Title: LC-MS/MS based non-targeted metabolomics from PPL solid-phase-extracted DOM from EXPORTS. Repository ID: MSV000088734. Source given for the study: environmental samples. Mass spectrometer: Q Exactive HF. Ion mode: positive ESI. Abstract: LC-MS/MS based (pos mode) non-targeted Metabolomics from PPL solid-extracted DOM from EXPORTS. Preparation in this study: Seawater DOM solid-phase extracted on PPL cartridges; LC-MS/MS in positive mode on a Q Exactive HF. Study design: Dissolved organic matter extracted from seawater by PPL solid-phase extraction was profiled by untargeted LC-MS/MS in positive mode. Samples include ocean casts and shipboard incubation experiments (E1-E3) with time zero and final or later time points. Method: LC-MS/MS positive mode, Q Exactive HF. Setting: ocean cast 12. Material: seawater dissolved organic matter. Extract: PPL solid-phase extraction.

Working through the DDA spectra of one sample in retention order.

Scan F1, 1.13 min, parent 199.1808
199.1808 26 C11H23N2O+ precursor
194.0424 3
181.0976 2
140.0713 2
138.0912 2
117.1024 2
110.0605 2
100.0762 27 C5H10NO+ (loss of C6H13N)
97.0654 2
83.0858 7 C6H11+ (loss of C5H12N2O)
74.0970 100 C4H12N+ (loss of C7H11NO)
72.0450 6 C3H6NO+ (loss of C8H17N)
58.0658 7 C3H8N+ (loss of C8H15NO)
55.0549 4 C4H7+ (loss of C7H16N2O)
Annotation?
Ion C11H23N2O+, likely [M+H]+ of C11H22N2O; structure open.
Ranked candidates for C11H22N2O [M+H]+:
  3-cyclohexyl-1,1-diethylurea, CCN(CC)C(=O)NC1CCCCC1: 0.20
  none of these: 0.80

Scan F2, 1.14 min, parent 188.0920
188.0940 13 C8H14NO4+ precursor
170.0813 28 C8H12NO3+ (loss of H2O)
167.0555 31
149.0453 11
129.0549 10 C6H9O3+ (loss of C2H5NO)
128.0707 100 C6H10NO2+ (loss of C2H4O2)
126.0550 16 C6H8NO2+ (loss of C2H6O2)
114.0554 11 C5H8NO2+ (loss of C3H6O2)
111.0445 54 C6H7O2+ (loss of C2H7NO2)
110.0605 17 C6H8NO+ (loss of C2H6O3)
84.0448 36 C4H6NO+ (loss of C4H8O3)
83.0496 18 C5H7O+ (loss of C3H7NO3)
82.0657 11 C5H8N+ (loss of C3H6O4)
60.0452 11 C2H6NO+ (loss of C6H8O3)
What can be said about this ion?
Ion formula C8H14NO4+; adduct and structure open. Possibly formed in the source.

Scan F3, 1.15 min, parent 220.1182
202.1220 9
188.0908 5
170.0812 77 C8H12NO3+ (loss of CH6O2)
152.0706 5 C8H10NO2+ (loss of CH8O3)
128.0708 100 C6H10NO2+ (loss of C3H8O3)
126.0553 18 C6H8NO2+ (loss of C3H10O3)
111.0444 42 C6H7O2+ (loss of C3H11NO3)
110.0601 11 C6H8NO+ (loss of C3H10O4)
98.0603 5 C5H8NO+ (loss of C4H10O4)
86.0603 9 C4H8NO+ (loss of C5H10O4)
84.0450 14 C4H6NO+ (loss of C5H12O4)
83.0496 13 C5H7O+ (loss of C4H11NO4)
82.0656 8 C5H8N+ (loss of C4H10O5)
60.0450 6 C2H6NO+ (loss of C7H12O4)
What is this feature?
Ion C9H18NO5+, likely [M+H]+ of C9H17NO5; structure open.

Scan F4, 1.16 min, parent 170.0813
170.0811 12 C8H12NO3+ precursor
152.0706 22 C8H10NO2+ (loss of H2O)
128.0708 100 C6H10NO2+ (loss of C2H2O)
124.0759 8
111.0444 80 C6H7O2+ (loss of C2H5NO)
110.0604 25 C6H8NO+ (loss of C2H4O2)
98.0605 9 C5H8NO+ (loss of C3H4O2)
93.0578 6
92.0498 7 C6H6N+ (loss of C2H6O3)
86.0607 11
84.0450 15
83.0497 39 C5H7O+ (loss of C3H5NO2)
82.0657 18 C5H8N+ (loss of C3H4O3)
60.0451 7
Which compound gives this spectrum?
Level 3: related to the [M+H]+ ion of 2-Acetamidophenol, CC(=O)Nc1ccccc1O, with +H2O (+18.0106 Da). That gives C8H12NO3+. Probably water added: a hydrated form, or a less dehydrated ion of the same compound; the site is not known. The scaffold is a hypothesis. Possibly an in-source product of F2.

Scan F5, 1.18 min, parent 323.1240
323.1252 100 C15H19N2O6+ precursor
305.1497 10
305.1141 36 C15H17N2O5+ (loss of H2O)
305.0753 8
287.1036 9 C15H15N2O4+ (loss of 2 H2O)
277.1200 18 C14H17N2O4+ (loss of CH2O2)
261.1245 9 C14H17N2O3+ (loss of CH2O3)
233.1278 9
221.2127 13
218.1024 8 C9H16NO5+ (loss of C6H3NO)
187.0760 8 C12H11O2+ (loss of C3H8N2O4)
159.0805 7 C11H11O+ (loss of C4H8N2O5)
126.0558 14 C6H8NO2+ (loss of C9H11NO4)
74.0969 31 C4H12N+
Identity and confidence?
Ion C15H19N2O6+, likely [M+H]+ of C15H18N2O6; structure open.

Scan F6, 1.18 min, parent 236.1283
236.1284 100 C13H18NO3+ precursor
218.1179 8 C13H16NO2+ (loss of H2O)
218.0800 5
212.9372 6
192.1017 3 C11H14NO2+ (loss of C2H4O)
190.1221 3
190.0865 4 C11H12NO2+ (loss of C2H6O)
180.1110 2
162.0919 3 C10H12NO+ (loss of C3H6O2)
139.9729 2
120.0820 2 C8H10N+ (loss of C5H8O3)
Which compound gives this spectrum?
Ion formula C13H18NO3+; adduct and structure open.
Ranked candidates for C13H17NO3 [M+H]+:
  Virosine B, O=C1C=C2CC3C(O)CC2(O1)C1CCCCN31: 0.14
  7-(3-hydroxypropyl)-2,4-dimethyl-1,4-benzoxazin-3-one, CC1Oc2cc(CCCO)ccc2N(C)C1=O: 0.04
  none of these: 0.82

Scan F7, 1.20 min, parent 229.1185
218.8345 23
211.1076 28 C10H15N2O3+ (loss of H2O)
169.0973 65 C8H13N2O2+ (loss of C2H4O2)
152.0709 41 C8H10NO2+ (loss of C2H7NO2)
151.0866 44 C8H11N2O+ (loss of C2H6O3)
128.0707 34 C6H10NO2+ (loss of C4H7NO2)
127.0869 44 C6H11N2O+ (loss of C4H6O3)
126.0551 11 C6H8NO2+ (loss of C4H9NO2)
125.0712 12 C6H9N2O+ (loss of C4H8O3)
110.0604 100 C6H8NO+ (loss of C4H9NO3)
109.0765 25 C6H9N2+ (loss of C4H8O4)
86.0605 10 C4H8NO+ (loss of C6H9NO3)
82.0656 36 C5H8N+ (loss of C5H9NO4)
60.0451 10 C2H6NO+ (loss of C8H11NO3)
Best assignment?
Ion formula C10H17N2O4+; adduct and structure open.
Ranked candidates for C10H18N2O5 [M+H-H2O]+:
  CC(=O)NC1C(O)OC(C)C(O)C1NC(C)=O: 0.05
  2,4-diacetamido-2,4,6-trideoxy-altrose, CC(=O)NC1C(C)OC(O)C(NC(C)=O)C1O: 0.05
  none of these: 0.90

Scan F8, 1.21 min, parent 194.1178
194.1171 100 C11H16NO2+ precursor
177.1022 4
176.1069 16 C11H14NO+ (loss of H2O)
176.0692 4
152.0704 4 C8H10NO2+ (loss of C3H6)
149.0592 3
148.1118 6 C10H14N+ (loss of CH2O2)
148.0753 3 C9H10NO+ (loss of C2H6O)
147.1169 11
135.0442 24 C8H7O2+ (loss of C3H9N)
124.0754 2 C7H10NO+ (loss of C4H6O)
121.0887 3 C8H11N+•
71.9171 2
58.0657 8 C3H8N+ (loss of C8H8O2)
Best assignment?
Ion formula C11H16NO2+; adduct and structure open.

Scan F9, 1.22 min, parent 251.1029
251.1037 100 C12H15N2O4+ precursor
233.1291 13
233.0929 27 C12H13N2O3+ (loss of H2O)
219.1140 14
215.0817 6 C12H11N2O2+ (loss of 2 H2O)
207.1130 8 C11H15N2O2+ (loss of CO2)
206.0819 4 C11H12NO3+ (loss of CH3NO)
205.0991 6
201.1032 6
190.0872 6 C11H12NO2+ (loss of CH3NO2)
189.1027 11 C11H13N2O+ (loss of CH2O3)
162.0916 5 C10H12NO+ (loss of C2H3NO3)
161.1078 5 C10H13N2+ (loss of C2H2O4)
98.9848 9
What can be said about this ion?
Ion formula C12H15N2O4+; adduct and structure open.

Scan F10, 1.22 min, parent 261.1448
221.9344 16
211.1081 74 C10H15N2O3+ (loss of CH6O2)
169.0971 99 C8H13N2O2+ (loss of C3H8O3)
167.0822 30 C8H11N2O2+ (loss of C3H10O3)
159.0798 16
152.0706 28 C8H10NO2+ (loss of C3H11NO3)
151.0869 49 C8H11N2O+ (loss of C3H10O4)
127.0870 44 C6H11N2O+ (loss of C5H10O4)
126.0556 17 C6H8NO2+ (loss of C5H13NO3)
125.0713 49 C6H9N2O+ (loss of C5H12O4)
110.0604 100 C6H8NO+ (loss of C5H13NO4)
109.0767 18 C6H9N2+ (loss of C5H12O5)
84.0447 20 C4H6NO+ (loss of C7H15NO4)
82.0658 24 C5H8N+ (loss of C6H13NO5)
Which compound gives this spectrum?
Ion C11H21N2O5+, likely [M+H]+ of C11H20N2O5; structure open.

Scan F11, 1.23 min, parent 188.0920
188.0911 11 C8H14NO4+ precursor
170.0815 10 C8H12NO3+ (loss of H2O)
167.0556 12
146.0814 12 C6H12NO3+ (loss of C2H2O)
128.0708 53 C6H10NO2+ (loss of C2H4O2)
126.0552 71 C6H8NO2+ (loss of C2H6O2)
114.0554 10 C5H8NO2+ (loss of C3H6O2)
111.0445 23 C6H7O2+ (loss of C2H7NO2)
110.0606 6 C6H8NO+ (loss of C2H6O3)
86.0606 9 C4H8NO+ (loss of C4H6O3)
84.0450 100 C4H6NO+ (loss of C4H8O3)
83.0497 10 C5H7O+ (loss of C3H7NO3)
69.0344 7 C4H5O+ (loss of C4H9NO3)
60.0451 7 C2H6NO+ (loss of C6H8O3)
What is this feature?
Ion formula C8H14NO4+; adduct and structure open. Class: Organooxygen compounds.

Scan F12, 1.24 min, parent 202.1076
202.1062 18 C9H16NO4+ precursor
142.0863 23 C7H12NO2+ (loss of C2H4O2)
125.0598 27 C7H9O2+ (loss of C2H7NO2)
111.0443 59 C6H7O2+ (loss of C3H9NO2)
110.0606 15 C6H8NO+ (loss of C3H8O3)
100.0764 14 C5H10NO+ (loss of C4H6O3)
99.0448 17 C5H7O2+ (loss of C4H9NO2)
98.0605 12 C5H8NO+ (loss of C4H8O3)
97.0654 12 C6H9O+ (loss of C3H7NO3)
86.0607 29 C4H8NO+ (loss of C5H8O3)
84.0450 51 C4H6NO+ (loss of C5H10O3)
83.0497 100 C5H7O+ (loss of C4H9NO3)
75.0447 44 C3H7O2+ (loss of C6H9NO2)
60.0452 18 C2H6NO+ (loss of C7H10O3)
Best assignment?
Ion formula C9H16NO4+; adduct and structure open.

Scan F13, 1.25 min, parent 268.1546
268.1547 100 C14H22NO4+ precursor
250.1808 2
250.1474 2
250.1095 7
236.1643 2
225.1722 3
222.1497 4 C13H20NO2+ (loss of CH2O2)
208.1332 2 C12H18NO2+ (loss of C2H4O2)
204.1396 3 C13H18NO+ (loss of CH2O2 + H2O)
194.1178 9 C11H16NO2+ (loss of C3H6O2)
180.0666 2 C9H10NO3+ (loss of C5H12O)
152.0698 3
74.0970 36 C4H12N+ (loss of C10H10O4)
57.0705 2 C4H9+
What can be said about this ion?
Ion formula C14H22NO4+; adduct and structure open.

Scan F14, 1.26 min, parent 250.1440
250.1441 100 C14H20NO3+ precursor
232.1338 8 C14H18NO2+ (loss of H2O)
232.0975 7
204.1024 6 C12H14NO2+ (loss of C2H6O)
200.0915 4
182.0812 5 C9H12NO3+ (loss of C5H8)
176.1071 5 C11H14NO+ (loss of C3H6O2)
158.0810 6 C7H12NO3+ (loss of C7H8)
141.0548 4 C7H9O3+ (loss of C7H11N)
140.0708 5 C7H10NO2+ (loss of C7H10O)
138.0554 6 C7H8NO2+ (loss of C7H12O)
126.0551 16 C6H8NO2+ (loss of C8H12O)
98.0607 4 C5H8NO+ (loss of C9H12O2)
84.0450 6 C4H6NO+ (loss of C10H14O2)
What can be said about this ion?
Ion formula C14H20NO3+; adduct and structure open.

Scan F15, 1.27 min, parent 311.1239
311.1238 100 C14H19N2O6+ precursor
294.0992 14 C14H16NO6+ (loss of NH3)
293.1133 57 C14H17N2O5+ (loss of H2O)
293.0785 12
275.1007 19
265.1185 20 C13H17N2O4+ (loss of CH2O2)
251.1005 11
248.0926 16 C13H14NO4+ (loss of CH5NO2)
247.1081 20 C13H15N2O3+ (loss of CH2O2 + H2O)
219.2743 11
176.1075 12 C11H14NO+ (loss of C3H5NO5)
175.0746 12
136.0757 12 C8H10NO+ (loss of C6H9NO5)
124.0760 14 C7H10NO+ (loss of C7H9NO5)
Which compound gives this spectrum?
Ion C14H19N2O6+, likely [M+H]+ of C14H18N2O6; structure open.
Ranked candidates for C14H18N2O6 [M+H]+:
  NC(=O)CCC(NC(Cc1ccc(O)cc1)C(=O)O)C(=O)O: 0.17
  O=C(O)CCCCN=CC=C1C=C(C(=O)O)NC(C(=O)O)C1: 0.07
  Valine-betaxanthin, CC(C)C(N=CC=C1C=C(C(=O)O)NC(C(=O)O)C1)C(=O)O: 0.03
  none of these: 0.73

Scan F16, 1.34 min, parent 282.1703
282.1715 100 C15H24NO4+ precursor
264.1615 4
264.1275 4
264.0878 3
246.0766 2
236.1299 4 C13H18NO3+ (loss of C2H6O)
236.0917 3
222.1491 3 C13H20NO2+ (loss of C2H4O2)
220.8611 5
218.0820 2
208.1349 3
194.1186 2 C11H16NO2+ (loss of C4H8O2)
149.0965 3 C10H13O+ (loss of C5H11NO3)
74.0971 27 C4H12N+
Which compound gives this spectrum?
Ion formula C15H24NO4+; adduct and structure open.

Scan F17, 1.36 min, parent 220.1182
202.1230 16
192.1023 14
174.0908 20
170.0811 100 C8H12NO3+ (loss of CH6O2)
152.0699 22
128.0706 66 C6H10NO2+ (loss of C3H8O3)
126.0551 36 C6H8NO2+ (loss of C3H10O3)
113.0598 41 C6H9O2+ (loss of C3H9NO3)
111.0446 67 C6H7O2+ (loss of C3H11NO3)
110.0602 20 C6H8NO+ (loss of C3H10O4)
85.0652 16 C5H9O+ (loss of C4H9NO4)
84.0446 38 C4H6NO+ (loss of C5H12O4)
83.0494 38 C5H7O+ (loss of C4H11NO4)
60.0450 18 C2H6NO+ (loss of C7H12O4)
Best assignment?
Ion C9H18NO5+, likely [M+H]+ of C9H17NO5; structure open.

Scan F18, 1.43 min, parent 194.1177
194.1179 100 C11H16NO2+ precursor
176.1071 58 C11H14NO+ (loss of H2O)
176.0713 9
166.0855 5
162.0907 6
152.0703 5 C8H10NO2+ (loss of C3H6)
149.0603 3 C9H9O2+ (loss of C2H7N)
148.1118 11 C10H14N+ (loss of CH2O2)
148.0756 6 C9H10NO+ (loss of C2H6O)
135.0443 26 C8H7O2+ (loss of C3H9N)
134.0966 5 C9H12N+ (loss of C2H4O2)
120.0813 3 C8H10N+ (loss of C3H6O2)
91.0546 3 C7H7+ (loss of C4H9NO2)
58.0657 6 C3H8N+ (loss of C8H8O2)
Annotation?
Ion formula C11H16NO2+; adduct and structure open.

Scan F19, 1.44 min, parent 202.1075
202.1064 37 C9H16NO4+ precursor
142.0865 34 C7H12NO2+ (loss of C2H4O2)
140.0707 76 C7H10NO2+ (loss of C2H6O2)
128.0711 27 C6H10NO2+ (loss of C3H6O2)
124.0756 16 C7H10NO+ (loss of C2H6O3)
111.0445 15 C6H7O2+ (loss of C3H9NO2)
110.0603 30 C6H8NO+ (loss of C3H8O3)
100.0760 15 C5H10NO+ (loss of C4H6O3)
99.0444 17 C5H7O2+ (loss of C4H9NO2)
98.0605 100 C5H8NO+ (loss of C4H8O3)
86.0606 16 C4H8NO+ (loss of C5H8O3)
84.0450 18 C4H6NO+ (loss of C5H10O3)
83.0497 19 C5H7O+ (loss of C4H9NO3)
70.0294 16 C3H4NO+ (loss of C6H12O3)
Which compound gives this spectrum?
Ion formula C9H16NO4+; adduct and structure open.

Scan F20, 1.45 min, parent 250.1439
250.1442 100 C14H20NO3+ precursor
232.1525 7
232.1321 3
232.0969 6
224.7478 2
218.0797 3
206.1175 4 C12H16NO2+ (loss of C2H4O)
204.1027 6 C12H14NO2+ (loss of C2H6O)
190.1229 3 C12H16NO+ (loss of C2H4O2)
178.0872 2 C10H12NO2+ (loss of C4H8O)
176.1080 3 C11H14NO+ (loss of C3H6O2)
161.0964 3 C11H13O+ (loss of C3H7NO2)
160.1137 2
124.0760 8 C7H10NO+ (loss of C7H10O2)
Which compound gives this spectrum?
Ion formula C14H20NO3+; adduct and structure open.
